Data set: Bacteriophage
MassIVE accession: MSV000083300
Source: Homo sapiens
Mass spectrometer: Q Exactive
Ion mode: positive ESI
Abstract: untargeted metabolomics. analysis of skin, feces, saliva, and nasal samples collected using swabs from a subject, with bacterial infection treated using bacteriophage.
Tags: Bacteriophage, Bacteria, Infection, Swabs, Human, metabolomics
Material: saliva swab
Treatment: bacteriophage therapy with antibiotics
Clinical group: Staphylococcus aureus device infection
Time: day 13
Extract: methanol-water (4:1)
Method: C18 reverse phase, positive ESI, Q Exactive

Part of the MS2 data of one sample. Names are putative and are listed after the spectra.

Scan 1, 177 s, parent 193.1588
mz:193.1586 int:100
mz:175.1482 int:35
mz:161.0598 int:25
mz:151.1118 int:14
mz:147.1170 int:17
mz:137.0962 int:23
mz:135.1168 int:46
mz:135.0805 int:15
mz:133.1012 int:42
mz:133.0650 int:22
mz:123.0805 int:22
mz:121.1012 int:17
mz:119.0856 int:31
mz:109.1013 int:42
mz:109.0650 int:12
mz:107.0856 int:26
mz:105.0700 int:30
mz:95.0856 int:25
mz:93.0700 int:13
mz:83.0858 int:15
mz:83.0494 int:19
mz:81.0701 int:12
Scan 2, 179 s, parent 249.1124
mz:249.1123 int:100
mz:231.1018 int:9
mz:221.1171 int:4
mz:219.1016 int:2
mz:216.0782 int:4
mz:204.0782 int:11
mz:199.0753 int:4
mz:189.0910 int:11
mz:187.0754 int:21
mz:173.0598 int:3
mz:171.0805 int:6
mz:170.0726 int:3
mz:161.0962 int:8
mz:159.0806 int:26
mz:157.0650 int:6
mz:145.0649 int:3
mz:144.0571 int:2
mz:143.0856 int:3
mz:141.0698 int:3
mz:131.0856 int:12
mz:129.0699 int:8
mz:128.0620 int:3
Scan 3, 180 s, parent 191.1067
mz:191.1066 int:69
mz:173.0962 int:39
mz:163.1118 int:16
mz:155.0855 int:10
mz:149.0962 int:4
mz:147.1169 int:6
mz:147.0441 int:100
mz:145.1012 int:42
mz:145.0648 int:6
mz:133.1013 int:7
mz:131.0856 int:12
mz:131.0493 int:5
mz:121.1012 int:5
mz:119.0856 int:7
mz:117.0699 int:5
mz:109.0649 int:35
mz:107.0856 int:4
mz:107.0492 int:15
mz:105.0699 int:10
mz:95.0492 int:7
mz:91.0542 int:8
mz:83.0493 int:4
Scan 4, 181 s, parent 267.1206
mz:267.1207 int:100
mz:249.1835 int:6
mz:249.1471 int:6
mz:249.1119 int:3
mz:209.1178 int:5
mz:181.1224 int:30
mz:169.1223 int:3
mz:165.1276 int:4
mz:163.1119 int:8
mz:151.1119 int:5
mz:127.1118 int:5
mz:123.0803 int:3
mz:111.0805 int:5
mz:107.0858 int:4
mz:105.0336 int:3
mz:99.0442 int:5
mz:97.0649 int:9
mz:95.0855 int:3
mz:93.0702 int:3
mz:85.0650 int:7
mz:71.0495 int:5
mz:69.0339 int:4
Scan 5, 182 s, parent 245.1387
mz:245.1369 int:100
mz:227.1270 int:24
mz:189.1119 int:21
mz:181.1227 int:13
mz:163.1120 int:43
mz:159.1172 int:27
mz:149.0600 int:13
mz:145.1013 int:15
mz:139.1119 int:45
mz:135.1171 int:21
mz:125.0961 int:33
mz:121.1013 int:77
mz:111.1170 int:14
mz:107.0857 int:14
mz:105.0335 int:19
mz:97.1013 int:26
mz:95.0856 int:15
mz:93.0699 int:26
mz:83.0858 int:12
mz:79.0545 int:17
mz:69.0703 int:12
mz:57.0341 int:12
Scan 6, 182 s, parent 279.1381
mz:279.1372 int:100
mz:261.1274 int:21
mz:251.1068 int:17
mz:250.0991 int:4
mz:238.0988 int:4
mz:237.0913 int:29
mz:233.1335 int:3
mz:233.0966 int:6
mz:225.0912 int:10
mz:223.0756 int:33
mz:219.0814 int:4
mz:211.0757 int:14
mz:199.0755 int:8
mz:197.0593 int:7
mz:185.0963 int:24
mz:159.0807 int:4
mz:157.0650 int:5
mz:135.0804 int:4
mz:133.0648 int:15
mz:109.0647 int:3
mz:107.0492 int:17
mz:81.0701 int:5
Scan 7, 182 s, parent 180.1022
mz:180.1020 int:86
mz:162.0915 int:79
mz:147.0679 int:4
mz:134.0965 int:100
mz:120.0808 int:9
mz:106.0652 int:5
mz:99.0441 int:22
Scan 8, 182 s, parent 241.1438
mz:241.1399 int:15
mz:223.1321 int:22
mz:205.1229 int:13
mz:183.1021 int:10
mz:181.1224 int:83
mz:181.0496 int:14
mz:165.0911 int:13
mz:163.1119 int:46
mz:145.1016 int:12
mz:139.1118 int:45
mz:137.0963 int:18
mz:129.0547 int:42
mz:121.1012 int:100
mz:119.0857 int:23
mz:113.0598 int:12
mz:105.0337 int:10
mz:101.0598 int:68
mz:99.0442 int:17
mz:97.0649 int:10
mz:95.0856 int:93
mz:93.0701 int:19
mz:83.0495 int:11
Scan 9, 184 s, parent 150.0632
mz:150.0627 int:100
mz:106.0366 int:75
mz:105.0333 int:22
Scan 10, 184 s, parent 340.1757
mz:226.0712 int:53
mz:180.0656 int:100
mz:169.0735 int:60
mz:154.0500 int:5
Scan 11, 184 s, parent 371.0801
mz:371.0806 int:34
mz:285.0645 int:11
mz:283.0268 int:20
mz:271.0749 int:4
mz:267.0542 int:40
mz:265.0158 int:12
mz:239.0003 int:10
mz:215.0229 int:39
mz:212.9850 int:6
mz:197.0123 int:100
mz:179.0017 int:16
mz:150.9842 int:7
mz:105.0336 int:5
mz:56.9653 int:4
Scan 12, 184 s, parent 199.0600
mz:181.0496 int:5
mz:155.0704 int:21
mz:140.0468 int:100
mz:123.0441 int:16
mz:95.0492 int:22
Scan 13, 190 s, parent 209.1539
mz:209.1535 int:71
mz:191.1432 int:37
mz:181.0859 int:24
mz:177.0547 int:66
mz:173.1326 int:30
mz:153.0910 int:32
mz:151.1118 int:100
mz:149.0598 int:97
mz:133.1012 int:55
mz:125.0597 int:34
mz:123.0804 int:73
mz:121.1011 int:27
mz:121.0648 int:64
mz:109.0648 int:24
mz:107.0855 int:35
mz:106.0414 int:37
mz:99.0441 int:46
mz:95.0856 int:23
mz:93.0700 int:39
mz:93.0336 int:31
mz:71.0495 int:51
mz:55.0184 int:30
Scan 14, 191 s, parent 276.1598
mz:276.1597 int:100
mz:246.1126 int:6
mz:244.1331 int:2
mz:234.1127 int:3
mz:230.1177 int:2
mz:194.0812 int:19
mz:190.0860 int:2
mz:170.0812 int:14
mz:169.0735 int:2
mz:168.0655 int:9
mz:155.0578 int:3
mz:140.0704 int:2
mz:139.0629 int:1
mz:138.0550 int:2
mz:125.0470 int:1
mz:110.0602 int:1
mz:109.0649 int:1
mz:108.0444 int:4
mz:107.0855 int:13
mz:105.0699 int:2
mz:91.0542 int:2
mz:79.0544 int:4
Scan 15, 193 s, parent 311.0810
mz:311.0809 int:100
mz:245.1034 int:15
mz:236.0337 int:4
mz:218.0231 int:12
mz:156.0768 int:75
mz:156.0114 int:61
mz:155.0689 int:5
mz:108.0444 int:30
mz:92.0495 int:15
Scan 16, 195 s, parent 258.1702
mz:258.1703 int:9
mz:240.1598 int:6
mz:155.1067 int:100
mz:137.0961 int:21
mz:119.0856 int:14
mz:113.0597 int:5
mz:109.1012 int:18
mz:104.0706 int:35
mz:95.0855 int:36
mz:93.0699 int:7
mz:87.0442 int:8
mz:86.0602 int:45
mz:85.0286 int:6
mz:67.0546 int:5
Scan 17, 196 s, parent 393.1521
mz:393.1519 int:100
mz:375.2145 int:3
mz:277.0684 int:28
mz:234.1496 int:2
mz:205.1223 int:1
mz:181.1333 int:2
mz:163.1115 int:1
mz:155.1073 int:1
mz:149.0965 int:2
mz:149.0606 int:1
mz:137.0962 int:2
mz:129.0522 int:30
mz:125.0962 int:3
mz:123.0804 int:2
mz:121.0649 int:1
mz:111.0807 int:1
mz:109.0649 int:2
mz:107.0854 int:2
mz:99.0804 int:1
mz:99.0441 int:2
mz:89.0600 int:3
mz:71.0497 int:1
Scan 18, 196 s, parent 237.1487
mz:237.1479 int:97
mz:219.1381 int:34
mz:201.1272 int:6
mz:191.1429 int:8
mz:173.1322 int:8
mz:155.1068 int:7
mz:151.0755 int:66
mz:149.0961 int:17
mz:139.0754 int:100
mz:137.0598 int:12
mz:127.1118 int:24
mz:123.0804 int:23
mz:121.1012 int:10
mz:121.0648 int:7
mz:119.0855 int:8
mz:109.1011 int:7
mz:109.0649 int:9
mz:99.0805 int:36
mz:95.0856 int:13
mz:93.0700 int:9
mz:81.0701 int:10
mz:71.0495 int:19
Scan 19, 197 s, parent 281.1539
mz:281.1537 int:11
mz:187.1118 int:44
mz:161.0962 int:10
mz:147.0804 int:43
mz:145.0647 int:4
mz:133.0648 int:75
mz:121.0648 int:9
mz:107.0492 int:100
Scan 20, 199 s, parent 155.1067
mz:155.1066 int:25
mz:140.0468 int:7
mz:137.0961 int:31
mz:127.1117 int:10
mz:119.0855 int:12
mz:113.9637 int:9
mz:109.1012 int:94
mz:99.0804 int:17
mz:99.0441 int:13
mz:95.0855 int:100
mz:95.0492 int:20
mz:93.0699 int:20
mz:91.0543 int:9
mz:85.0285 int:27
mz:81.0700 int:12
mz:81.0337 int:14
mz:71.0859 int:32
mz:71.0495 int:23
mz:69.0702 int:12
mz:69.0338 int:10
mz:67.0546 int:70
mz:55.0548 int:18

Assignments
1 (193.1588): Ion formula C13H21O+; adduct and structure open.
Peak formulas, by exact mass: 81.0701: C6H9+ (C7H12O lost) | 83.0494: C5H7O+ (C8H14 lost) | 83.0858: C6H11+ (C7H10O lost) | 93.0700: C7H9+ (C6H12O lost) | 95.0856: C7H11+ (C6H10O lost) | 105.0700: C8H9+ (C5H12O lost) | 107.0856: C8H11+ (C5H10O lost) | 109.0650: C7H9O+ (C6H12 lost) | 109.1013: C8H13+ (C5H8O lost) | 119.0856: C9H11+ (C4H10O lost) | 121.1012: C9H13+ (C4H8O lost) | 123.0805: C8H11O+ (C5H10 lost) | 133.1012: C10H13+ (C3H8O lost) | 135.0805: C9H11O+ (C4H10 lost) | 135.1168: C10H15+ (C3H6O lost) | 137.0962: C9H13O+ (C4H8 lost) | 147.1170: C11H15+ (C2H6O lost) | 151.1118: C10H15O+ (C3H6 lost) | 175.1482: C13H19+ (H2O lost) | 193.1586: C13H21O+ (precursor)
Possible structures (probability): 4-(3-hydroxybutylidene)-3,3,5-trimethylcyclohexan-1-one, CC(O)CC=C1C(C)CC(=O)CC1(C)C as [M+H-H2O]+, p=0.07 | beta-ionone, CC(=O)C=CC1=C(C)CCCC1(C)C as [M+H]+, p=0.05 | none of these, p=0.88
2 (249.1124): Ion formula C14H17O4+; adduct and structure open.
Peak formulas, by exact mass: 128.0620: C10H8+• | 129.0699: C10H9+ (C4H8O4 lost) | 131.0856: C10H11+ (C4H6O4 lost) | 141.0698: C11H9+ (C3H8O4 lost) | 143.0856: C11H11+ (C3H6O4 lost) | 145.0649: C10H9O+ (C4H8O3 lost) | 157.0650: C11H9O+ (C3H8O3 lost) | 159.0806: C11H11O+ (C3H6O3 lost) | 161.0962: C11H13O+ (C3H4O3 lost) | 170.0726: C12H10O+• | 171.0805: C12H11O+ (C2H6O3 lost) | 173.0598: C11H9O2+ (C3H8O2 lost) | 187.0754: C12H11O2+ (C2H6O2 lost) | 189.0910: C12H13O2+ (C2H4O2 lost) | 199.0753: C13H11O2+ (CH6O2 lost) | 204.0782: C12H12O3+• | 216.0782: C13H12O3+• | 219.1016: C13H15O3+ (CH2O lost) | 221.1171: C13H17O3+ (CO lost) | 231.1018: C14H15O3+ (H2O lost) | 249.1123: C14H17O4+ (precursor)
3 (191.1067): Ion formula C12H15O2+; adduct and structure open.
Peak formulas, by exact mass: 83.0493: C5H7O+ (C7H8O lost) | 91.0542: C7H7+ (C5H8O2 lost) | 95.0492: C6H7O+ (C6H8O lost) | 105.0699: C8H9+ (C4H6O2 lost) | 107.0492: C7H7O+ (C5H8O lost) | 107.0856: C8H11+ (C4H4O2 lost) | 109.0649: C7H9O+ (C5H6O lost) | 117.0699: C9H9+ (C3H6O2 lost) | 119.0856: C9H11+ (C3H4O2 lost) | 121.1012: C9H13+ (C3H2O2 lost) | 131.0493: C9H7O+ (C3H8O lost) | 131.0856: C10H11+ (C2H4O2 lost) | 133.1013: C10H13+ (C2H2O2 lost) | 145.0648: C10H9O+ (C2H6O lost) | 145.1012: C11H13+ (CH2O2 lost) | 147.0441: C9H7O2+ (C3H8 lost) | 147.1169: C11H15+ (CO2 lost) | 149.0962: C10H13O+ (C2H2O lost) | 155.0855: C12H11+ (2 H2O lost) | 163.1118: C11H15O+ (CO lost) | 173.0962: C12H13O+ (H2O lost) | 191.1066: C12H15O2+ (precursor)
4 (267.1206): Ion formula C12H20NaO5+; adduct and structure open. This ion alone may not settle the call.
Peak formulas, by exact mass: 69.0339: C4H5O+ (C8H15NaO4 lost) | 71.0495: C4H7O+ (C8H13NaO4 lost) | 85.0650: C5H9O+ (C7H11NaO4 lost) | 93.0702: C7H9+ (C5H11NaO5 lost) | 95.0855: C7H11+ (C5H9NaO5 lost) | 97.0649: C6H9O+ (C6H11NaO4 lost) | 99.0442: C5H7O2+ (C7H13NaO3 lost) | 105.0336: C7H5O+ (C5H15NaO4 lost) | 107.0858: C8H11+ (C4H9NaO5 lost) | 111.0805: C7H11O+ (C5H9NaO4 lost) | 123.0803: C8H11O+ (C4H9NaO4 lost) | 127.1118: C8H15O+ (C4H5NaO4 lost) | 151.1119: C10H15O+ (C2H5NaO4 lost) | 163.1119: C11H15O+ (CH5NaO4 lost) | 165.1276: C11H17O+ (CH3NaO4 lost) | 169.1223: C10H17O2+ (C2H3NaO3 lost) | 181.1224: C11H17O2+ (CH3NaO3 lost) | 209.1178: C12H17O3+ (H3NaO2 lost) | 267.1207: C12H20NaO5+ (precursor)
5 (245.1387): No confident match or formula.
6 (279.1381): Ion formula C19H19O2+; adduct and structure open.
Peak formulas, by exact mass: 81.0701: C6H9+ (C13H10O2 lost) | 107.0492: C7H7O+ (C12H12O lost) | 109.0647: C7H9O+ (C12H10O lost) | 133.0648: C9H9O+ (C10H10O lost) | 135.0804: C9H11O+ (C10H8O lost) | 157.0650: C11H9O+ (C8H10O lost) | 159.0807: C11H11O+ (C8H8O lost) | 185.0963: C13H13O+ (C6H6O lost) | 197.0593: C13H9O2+ (C6H10 lost) | 199.0755: C13H11O2+ (C6H8 lost) | 211.0757: C14H11O2+ (C5H8 lost) | 219.0814: C16H11O+ (C3H8O lost) | 223.0756: C15H11O2+ (C4H8 lost) | 225.0912: C15H13O2+ (C4H6 lost) | 233.0966: C17H13O+ (C2H6O lost) | 233.1335: C18H17+ (CH2O2 lost) | 237.0913: C16H13O2+ (C3H6 lost) | 238.0988: C16H14O2+• | 250.0991: C17H14O2+• | 251.1068: C17H15O2+ (C2H4 lost) | 261.1274: C19H17O+ (H2O lost) | 279.1372: C19H19O2+ (precursor)
7 (180.1022): C10H14NO2+; most likely C10H13NO2 as [M+H]+. No structure assigned.
Peak formulas, by exact mass: 99.0441: C5H7O2+ (C5H7N lost) | 106.0652: C7H8N+ (C3H6O2 lost) | 120.0808: C8H10N+ (C2H4O2 lost) | 134.0965: C9H12N+ (CH2O2 lost) | 162.0915: C10H12NO+ (H2O lost) | 180.1020: C10H14NO2+ (precursor)
8 (241.1438): Ion formula C13H21O4+; adduct and structure open.
Peak formulas, by exact mass: 83.0495: C5H7O+ (C8H14O3 lost) | 93.0701: C7H9+ (C6H12O4 lost) | 95.0856: C7H11+ (C6H10O4 lost) | 97.0649: C6H9O+ (C7H12O3 lost) | 99.0442: C5H7O2+ (C8H14O2 lost) | 101.0598: C5H9O2+ (C8H12O2 lost) | 105.0337: C7H5O+ (C6H16O3 lost) | 113.0598: C6H9O2+ (C7H12O2 lost) | 119.0857: C9H11+ (C4H10O4 lost) | 121.1012: C9H13+ (C4H8O4 lost) | 129.0547: C6H9O3+ (C7H12O lost) | 137.0963: C9H13O+ (C4H8O3 lost) | 139.1118: C9H15O+ (C4H6O3 lost) | 145.1016: C11H13+ (C2H8O4 lost) | 163.1119: C11H15O+ (C2H6O3 lost) | 165.0911: C10H13O2+ (C3H8O2 lost) | 181.1224: C11H17O2+ (C2H4O2 lost) | 183.1021: C10H15O3+ (C3H6O lost) | 205.1229: C13H17O2+ (2 H2O lost) | 223.1321: C13H19O3+ (H2O lost)
9 (150.0632): Not annotated.
10 (340.1757): C17H26NO6+; most likely C17H25NO6 as [M+H]+. No structure assigned.
Peak formulas, by exact mass: 154.0500: C7H8NO3+ (C10H18O3 lost) | 169.0735: C8H11NO3+• | 180.0656: C9H10NO3+ (C8H16O3 lost) | 226.0712: C10H12NO5+ (C7H14O lost)
11 (371.0801): No confident match or formula.
12 (199.0600): Level 2: Syringic acid | C9H10O5 | [M+H]+ | COc1cc(C(=O)O)cc(OC)c1O. Belongs to Benzenoids > Benzene and substituted derivatives.
Peak formulas, by exact mass: 95.0492: C6H7O+ (C3H4O4 lost) | 123.0441: C7H7O2+ (C2H4O3 lost) | 140.0468: C7H8O3+• | 155.0704: C8H11O3+ (CO2 lost) | 181.0496: C9H9O4+ (H2O lost)
13 (209.1539): Ion formula C13H21O2+; adduct and structure open.
Peak formulas, by exact mass: 55.0184: C3H3O+ (C10H18O lost) | 71.0495: C4H7O+ (C9H14O lost) | 93.0336: C6H5O+ (C7H16O lost) | 93.0700: C7H9+ (C6H12O2 lost) | 95.0856: C7H11+ (C6H10O2 lost) | 99.0441: C5H7O2+ (C8H14 lost) | 106.0414: C7H6O+• | 107.0855: C8H11+ (C5H10O2 lost) | 109.0648: C7H9O+ (C6H12O lost) | 121.0648: C8H9O+ (C5H12O lost) | 121.1011: C9H13+ (C4H8O2 lost) | 123.0804: C8H11O+ (C5H10O lost) | 125.0597: C7H9O2+ (C6H12 lost) | 133.1012: C10H13+ (C3H8O2 lost) | 151.1118: C10H15O+ (C3H6O lost) | 153.0910: C9H13O2+ (C4H8 lost) | 173.1326: C13H17+ (2 H2O lost) | 191.1432: C13H19O+ (H2O lost) | 209.1535: C13H21O2+ (precursor)
14 (276.1598): Ion formula C16H22NO3+; adduct and structure open.
Peak formulas, by exact mass: 79.0544: C6H7+ (C10H15NO3 lost) | 91.0542: C7H7+ (C9H15NO3 lost) | 105.0699: C8H9+ (C8H13NO3 lost) | 107.0855: C8H11+ (C8H11NO3 lost) | 108.0444: C6H6NO+ (C10H16O2 lost) | 109.0649: C7H9O+ (C9H13NO2 lost) | 110.0602: C6H8NO+ (C10H14O2 lost) | 138.0550: C7H8NO2+ (C9H14O lost) | 140.0704: C7H10NO2+ (C9H12O lost) | 155.0578: C7H9NO3+• | 168.0655: C8H10NO3+ (C8H12 lost) | 170.0812: C8H12NO3+ (C8H10 lost) | 190.0860: C11H12NO2+ (C5H10O lost) | 194.0812: C10H12NO3+ (C6H10 lost) | 230.1177: C14H16NO2+ (C2H6O lost) | 234.1127: C13H16NO3+ (C3H6 lost) | 244.1331: C15H18NO2+ (CH4O lost) | 246.1126: C14H16NO3+ (C2H6 lost) | 276.1597: C16H22NO3+ (precursor)
15 (311.0810): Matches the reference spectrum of Sulfadimethoxine. Formula C12H14N4O4S, ion [M+H]+, structure COc1cc(NS(=O)(=O)c2ccc(N)cc2)nc(OC)n1. The isomer Sulfadoxine (COc1ncnc(NS(=O)(=O)c2ccc(N)cc2)c1OC) fits about as well. Belongs to Benzenoids / Benzene and substituted derivatives.
Peak formulas, by exact mass: 92.0495: C6H6N+ | 108.0444: C6H6NO+ | 156.0114: C6H6NO2S+ (C6H9N3O2 lost) | 156.0768: C6H10N3O2+ (C6H5NO2S lost) | 218.0231: C6H8N3O4S+ (C6H7N lost) | 245.1034: C12H13N4O2+ (H2O2S lost) | 311.0809: C12H15N4O4S+ (precursor)
16 (258.1702): C13H24NO4+; most likely C13H23NO4 as [M+H]+. No structure assigned.
Peak formulas, by exact mass: 67.0546: C5H7+ (C8H17NO4 lost) | 85.0286: C4H5O2+ (C9H19NO2 lost) | 86.0602: C4H8NO+ (C9H16O3 lost) | 87.0442: C4H7O2+ (C9H17NO2 lost) | 93.0699: C7H9+ (C6H15NO4 lost) | 95.0855: C7H11+ (C6H13NO4 lost) | 104.0706: C4H10NO2+ (C9H14O2 lost) | 109.1012: C8H13+ (C5H11NO4 lost) | 113.0597: C6H9O2+ (C7H15NO2 lost) | 119.0856: C9H11+ (C4H13NO4 lost) | 137.0961: C9H13O+ (C4H11NO3 lost) | 155.1067: C9H15O2+ (C4H9NO2 lost) | 240.1598: C13H22NO3+ (H2O lost) | 258.1703: C13H24NO4+ (precursor)
17 (393.1521): C18H26NaO8+; most likely C18H26O8 as [M+Na]+. No structure assigned. Likely class: Benzene and substituted derivatives.
Peak formulas, by exact mass: 71.0497: C4H7O+ | 89.0600: C4H9O2+ | 99.0441: C5H7O2+ | 99.0804: C6H11O+ | 107.0854: C8H11+ | 109.0649: C7H9O+ | 111.0807: C7H11O+ | 121.0649: C8H9O+ | 123.0804: C8H11O+ | 125.0962: C8H13O+ | 129.0522: C4H10NaO3+ | 137.0962: C9H13O+ | 149.0606: C9H9O2+ | 149.0965: C10H13O+ | 155.1073: C9H15O2+ | 163.1115: C11H15O+ | 205.1223: C13H17O2+ (C5H9NaO6 lost) | 277.0684: C12H14NaO6+ (C6H12O2 lost) | 393.1519: C18H26NaO8+ (precursor)
Possible structures for C18H26O8 [M+Na]+ (probability): CCOCCOCCOC(=O)c1ccccc1C(=O)OCCOCCO (in silico), p=0.18 | none of these, p=0.82
18 (237.1487): Ion formula C14H21O3+; adduct and structure open.
Peak formulas, by exact mass: 71.0495: C4H7O+ (C10H14O2 lost) | 81.0701: C6H9+ (C8H12O3 lost) | 93.0700: C7H9+ (C7H12O3 lost) | 95.0856: C7H11+ (C7H10O3 lost) | 99.0805: C6H11O+ (C8H10O2 lost) | 109.0649: C7H9O+ (C7H12O2 lost) | 109.1011: C8H13+ (C6H8O3 lost) | 119.0855: C9H11+ (C5H10O3 lost) | 121.0648: C8H9O+ (C6H12O2 lost) | 121.1012: C9H13+ (C5H8O3 lost) | 123.0804: C8H11O+ (C6H10O2 lost) | 127.1118: C8H15O+ (C6H6O2 lost) | 137.0598: C8H9O2+ (C6H12O lost) | 139.0754: C8H11O2+ (C6H10O lost) | 149.0961: C10H13O+ (C4H8O2 lost) | 151.0755: C9H11O2+ (C5H10O lost) | 155.1068: C9H15O2+ (C5H6O lost) | 173.1322: C13H17+ (CH2O2 + H2O lost) | 191.1429: C13H19O+ (CH2O2 lost) | 201.1272: C14H17O+ (2 H2O lost) | 219.1381: C14H19O2+ (H2O lost) | 237.1479: C14H21O3+ (precursor)
19 (281.1539): Ion formula C19H21O2+; adduct and structure open.
Peak formulas, by exact mass: 107.0492: C7H7O+ (C12H14O lost) | 121.0648: C8H9O+ (C11H12O lost) | 133.0648: C9H9O+ (C10H12O lost) | 145.0647: C10H9O+ (C9H12O lost) | 147.0804: C10H11O+ (C9H10O lost) | 161.0962: C11H13O+ (C8H8O lost) | 187.1118: C13H15O+ (C6H6O lost) | 281.1537: C19H21O2+ (precursor)
20 (155.1067): Ion formula C9H15O2+; adduct and structure open.
Peak formulas, by exact mass: 55.0548: C4H7+ (C5H8O2 lost) | 67.0546: C5H7+ (C4H8O2 lost) | 69.0338: C4H5O+ (C5H10O lost) | 69.0702: C5H9+ (C4H6O2 lost) | 71.0495: C4H7O+ (C5H8O lost) | 71.0859: C5H11+ (C4H4O2 lost) | 81.0337: C5H5O+ (C4H10O lost) | 81.0700: C6H9+ (C3H6O2 lost) | 85.0285: C4H5O2+ (C5H10 lost) | 91.0543: C7H7+ (C2H8O2 lost) | 93.0699: C7H9+ (C2H6O2 lost) | 95.0492: C6H7O+ (C3H8O lost) | 95.0855: C7H11+ (C2H4O2 lost) | 99.0441: C5H7O2+ (C4H8 lost) | 99.0804: C6H11O+ (C3H4O lost) | 109.1012: C8H13+ (CH2O2 lost) | 119.0855: C9H11+ (2 H2O lost) | 127.1117: C8H15O+ (CO lost) | 137.0961: C9H13O+ (H2O lost) | 155.1066: C9H15O2+ (precursor)
Possible structures (probability): 5-pentyl-3H-furan-2-one, CCCCCC1=CCC(=O)O1 as [M+H]+, p=0.10 | 4-oxononanoic acid, CCCCCC(=O)CCC(=O)O as [M+H-H2O]+, p=0.06 | none of these, p=0.84
